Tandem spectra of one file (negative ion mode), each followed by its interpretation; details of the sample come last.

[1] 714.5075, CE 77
78.959 / 20% (O3P-); 140.012 / 6% (C2H7NO4P-); 253.217 / 100% (C16H29O2-); 281.249 / 56% (C18H33O2-)
Annotation: Lipid: PE 16:1_18:1 (C39H74NO8P, [M-H]-). Retention time: 2.2 min.

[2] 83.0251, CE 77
41.015 / 31%; 41.998 / 7% (CNO- loss of C2H3N); 49.047 / 6%; 83.025 / 100% (C3H3N2O- (precursor))
Annotation: The ion is C3H3N2O-. Confidence 1.00. Retention time: 2.2 min.
Chance of each structure for C3H4N2O [M-H]-: 1,3-Dihydroimidazol-2-one, O=c1[nH]cc[nH]1: 0.28 | Cyanoacetamide, N#CCC(N)=O: 0.05 | 4H-1,3-oxazol-5-imine, N=C1CN=CO1: 0.04 | something else: 0.63

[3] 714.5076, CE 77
78.959 / 17% (O3P-); 140.012 / 5% (C2H7NO4P-); 196.038 / 4% (C5H11NO5P-); 253.218 / 100% (C16H29O2-); 281.249 / 61% (C18H33O2-)
Annotation: Level 3: PE 16:1_18:1 | C39H74NO8P | [M-H]-. Retention time: 2.2 min.

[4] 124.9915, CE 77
79.957 / 33%; 96.960 / 100% (HO4S- loss of C2H4); 124.992 / 60% (C2H5O4S- (precursor))
Annotation: Ion C2H5O4S-, likely [M-H]- of C2H6O4S; structure open. Confidence 0.96. Retention time: 2.2 min.
Chance of each structure for C2H6O4S [M-H]-: Isethionic acid, O=S(=O)(O)CCO: 0.48 | Ethyl sulfate, CCOS(=O)(=O)O: 0.23 | something else: 0.29

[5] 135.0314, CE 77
65.015 / 12% (C3HN2- loss of C2H2N2O); 66.010 / 8%; 92.025 / 66% (C4H2N3- loss of HNCO); 99.926 / 12%; 135.032 / 100% (C5H3N4O- (precursor))
Annotation: The ion is C5H3N4O-. Class: Imidazopyrimidines. Confidence 1.00. Retention time: 2.2 min.

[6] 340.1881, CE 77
116.072 / 100% (C5H10NO2-); 130.088 / 44% (C6H12NO2-); 136.115 / 12%; 183.114 / 17% (C9H15N2O2-); 185.167 / 13%; 223.110 / 44% (C11H15N2O3-); 296.199 / 23% (C15H26N3O3- loss of CO2); 340.188 / 55% (C16H26N3O5- (precursor))
Annotation: The ion is C16H26N3O5-. Confidence 0.99. Retention time: 2.2 min.

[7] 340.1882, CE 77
116.072 / 100% (C5H10NO2-); 127.051 / 12% (C5H7N2O2-); 130.088 / 32% (C6H12NO2-); 158.836 / 9%; 180.103 / 17% (C10H14NO2-); 185.166 / 17% (C10H21N2O-); 197.129 / 13% (C10H17N2O2-); 221.191 / 10% (C15H25O-); 223.110 / 32%; 296.199 / 24% (C15H26N3O3- loss of CO2); 340.190 / 35% (C16H26N3O5- (precursor))
Annotation: The ion is C16H26N3O5-. Confidence 0.99. Retention time: 2.1 min.

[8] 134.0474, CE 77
65.015 / 2% (C3HN2- loss of C2H3N3); 68.026 / 1%; 79.958 / 1%; 80.965 / 5%; 92.025 / 3% (C4H2N3- loss of CH2N2); 107.037 / 12% (C4H3N4- loss of HCN); 112.061 / 1%; 134.047 / 100% (C5H4N5- (precursor))
Annotation: [M-H]- of C5H5N5: Adenine, Nc1nc[nH]c2ncnc1-2. Confidence 0.92. Retention time: 2.3 min.
Chance of each structure for C5H5N5 [M-H]-: Adenine, Nc1nc[nH]c2ncnc1-2: 0.92 | something else: 0.08

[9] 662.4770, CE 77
78.959 / 17% (O3P-); 140.013 / 6% (C2H7NO4P-); 196.039 / 6% (C5H11NO5P-); 227.202 / 100% (C14H27O2-); 227.230 / 5%; 255.233 / 38% (C16H31O2-)
Annotation: [M-H]- of PE 14:0_16:0, C35H70NO8P (rule-based lipid annotation). Retention time: 2.3 min.

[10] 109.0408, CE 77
42.916 / 9%; 67.030 / 75% (C3H3N2- loss of C2H2O); 82.030 / 22% (C4H4NO- loss of HCN); 96.044 / 10%; 109.041 / 100% (C5H5N2O- (precursor))
Annotation: Ion C5H5N2O-, likely [M-H]- of C5H6N2O; structure open. Confidence 0.99. Retention time: 2.1 min.
Chance of each structure for C5H6N2O [M-H]-: 1-Acetylimidazole, CC(=O)n1ccnc1: 0.36 | N-(1-cyanoethenyl)acetamide, C=C(C#N)NC(C)=O: 0.06 | something else: 0.58

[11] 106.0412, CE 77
41.015 / 38%; 64.019 / 5% (C4H2N- loss of CH2N2); 65.015 / 8% (C3HN2- loss of C2H3N); 103.108 / 2%; 106.041 / 100% (C5H4N3- (precursor))
Annotation: Ion C5H4N3-, likely [M-H]- of C5H5N3; structure open. Confidence 0.90. Retention time: 2.1 min.
Chance of each structure for C5H5N3 [M-H]-: 5-ethynyl-1H-imidazol-2-amine, C#Cc1cnc(N)[nH]1: 0.11 | CC(CC#N)=NC#N (in silico): 0.04 | something else: 0.85

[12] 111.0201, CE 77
41.999 / 100% (CNO- loss of C3H3NO); 111.020 / 64% (C4H3N2O2- (precursor))
Annotation: The ion is C4H3N2O2-. Confidence 0.99. Retention time: 2.2 min.

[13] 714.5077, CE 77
78.959 / 18% (O3P-); 140.012 / 7% (C2H7NO4P-); 253.218 / 100% (C16H29O2-); 281.249 / 56% (C18H33O2-)
Annotation: PE 16:1_18:1, C39H74NO8P, [M-H]-; phosphatidylethanolamine by its class-specific fragments. Retention time: 2.1 min.

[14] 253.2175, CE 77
68.887 / 2%; 209.155 / 6% (C13H21O2- loss of C3H8); 217.096 / 1%; 240.055 / 1%; 253.217 / 100% (C16H29O2- (precursor))
Annotation: The ion is C16H29O2-. Possibly formed in the source. Confidence 1.00. Retention time: 2.1 min.

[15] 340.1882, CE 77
109.041 / 13% (C5H5N2O-); 116.072 / 100% (C5H10NO2-); 130.088 / 42% (C6H12NO2-); 166.088 / 11% (C9H12NO2-); 180.104 / 18%; 185.165 / 13% (C10H21N2O-); 201.899 / 12%; 218.097 / 11%; 223.110 / 33% (C11H15N2O3-); 296.197 / 24%; 328.061 / 11%; 340.188 / 50% (C16H26N3O5- (precursor))
Annotation: The ion is C16H26N3O5-. Confidence 0.99. Retention time: 2.2 min.

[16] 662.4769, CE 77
78.959 / 16% (O3P-); 140.012 / 6% (C2H7NO4P-); 227.202 / 100% (C14H27O2-); 227.230 / 5%; 255.233 / 40% (C16H31O2-)
Annotation: Level 3: PE 14:0_16:0 | C35H70NO8P | [M-H]-. Retention time: 2.2 min.

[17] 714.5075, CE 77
78.959 / 19% (O3P-); 140.012 / 6% (C2H7NO4P-); 253.217 / 100% (C16H29O2-); 281.249 / 55% (C18H33O2-)
Annotation: Lipid: PE 16:1_18:1 (C39H74NO8P, [M-H]-). Retention time: 2.3 min.

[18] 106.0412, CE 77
41.015 / 71%; 64.019 / 9% (C4H2N- loss of CH2N2); 65.015 / 12% (C3HN2- loss of C2H3N); 106.041 / 100% (C5H4N3- (precursor))
Annotation: Ion C5H4N3-, likely [M-H]- of C5H5N3; structure open. Confidence 0.90. Retention time: 2.2 min.
Chance of each structure for C5H5N3 [M-H]-: 5-ethynyl-1H-imidazol-2-amine, C#Cc1cnc(N)[nH]1: 0.11 | CC(CC#N)=NC#N (in silico): 0.04 | something else: 0.85

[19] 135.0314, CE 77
41.014 / 3%; 65.015 / 15% (C3HN2- loss of C2H2N2O); 66.010 / 7%; 92.026 / 57% (C4H2N3- loss of HNCO); 99.926 / 11%; 135.032 / 100% (C5H3N4O- (precursor))
Annotation: The ion is C5H3N4O-. Class: Imidazopyrimidines. Confidence 1.00. Retention time: 2.3 min.

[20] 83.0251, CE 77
40.007 / 16%; 41.015 / 69%; 55.014 / 7%; 68.002 / 17% (C2N2O-•); 83.025 / 100% (C3H3N2O- (precursor))
Annotation: Ion C3H3N2O-, likely [M-H]- of C3H4N2O; structure open. Confidence 0.99. Retention time: 2.3 min.
Chance of each structure for C3H4N2O [M-H]-: N-cyanoacetamide, CC(=O)NC#N: 0.43 | something else: 0.57

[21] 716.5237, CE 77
78.959 / 18% (O3P-); 140.012 / 6% (C2H7NO4P-); 253.217 / 11% (C16H29O2-); 255.233 / 43% (C16H31O2-); 281.249 / 100% (C18H33O2-)
Annotation: Fragments are those of a phosphatidylethanolamine. Mass fits PE 16:0_18:1, C39H76NO8P, as [M-H]-. Retention time: 2.1 min.

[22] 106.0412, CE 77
41.015 / 58%; 64.019 / 11% (C4H2N- loss of CH2N2); 65.015 / 11% (C3HN2- loss of C2H3N); 106.041 / 100% (C5H4N3- (precursor))
Annotation: Ion C5H4N3-, likely [M-H]- of C5H5N3; structure open. Confidence 0.90. Retention time: 2.1 min.
Chance of each structure for C5H5N3 [M-H]-: 5-ethynyl-1H-imidazol-2-amine, C#Cc1cnc(N)[nH]1: 0.11 | CC(CC#N)=NC#N (in silico): 0.04 | something else: 0.85

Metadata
Source: Escherichia coli
Acquired on: Thermo Orbitrap Exploris 240
Strain: clinical isolate
Time: 0 h
Material: bacterial cell pellet
Dose: 4x MIC
Dataset: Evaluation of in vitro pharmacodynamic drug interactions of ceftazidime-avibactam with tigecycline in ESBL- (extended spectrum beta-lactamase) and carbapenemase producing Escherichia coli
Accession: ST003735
